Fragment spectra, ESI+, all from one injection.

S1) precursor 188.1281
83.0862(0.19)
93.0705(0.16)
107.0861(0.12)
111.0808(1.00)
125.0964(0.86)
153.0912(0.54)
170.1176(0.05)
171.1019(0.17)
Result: Composition C9H18NO3+; not identified further. Class: Lactones. Observed at 245 s.
Fragment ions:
171.1019 C9H15O3+ loss of NH3
170.1176 C9H16NO2+ loss of H2O
153.0912 C9H13O2+ loss of H2O + NH3
125.0964 C8H13O+ loss of CH5NO2
111.0808 C7H11O+ loss of C2H7NO2
107.0861 C8H11+ loss of CH7NO3
93.0705 C7H9+ loss of C2H9NO3
83.0862 C6H11+

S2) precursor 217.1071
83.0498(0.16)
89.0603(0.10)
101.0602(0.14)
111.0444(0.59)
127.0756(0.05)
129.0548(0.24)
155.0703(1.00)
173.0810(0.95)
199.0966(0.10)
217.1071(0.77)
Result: Composition C10H17O5+; not identified further. Observed at 278 s.
Fragment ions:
217.1071 C10H17O5+ (precursor)
199.0966 C10H15O4+ loss of H2O
173.0810 C8H13O4+ loss of C2H4O
155.0703 C8H11O3+ loss of C2H6O2
129.0548 C6H9O3+ loss of C4H8O2
127.0756 C7H11O2+ loss of C3H6O3
111.0444 C6H7O2+
101.0602 C5H9O2+
89.0603 C4H9O2+
83.0498 C5H7O+

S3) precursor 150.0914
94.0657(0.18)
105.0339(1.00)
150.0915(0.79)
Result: Ion C9H12NO+, likely [M+H]+ of C9H11NO; structure open. Observed at 278 s.
Fragment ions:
150.0915 C9H12NO+ (precursor)
105.0339 C7H5O+ loss of C2H7N
94.0657 C6H8N+ loss of C3H4O

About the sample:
Source given for the study: environmental samples
MS platform: Q Exactive
This injection: setting: surface seawater, pier; method: acidic mobile phase; material: seawater dissolved organic matter
Title: 2D-DOM I
Tags: DOM, Metabolomics, Non-targted Metabolomics
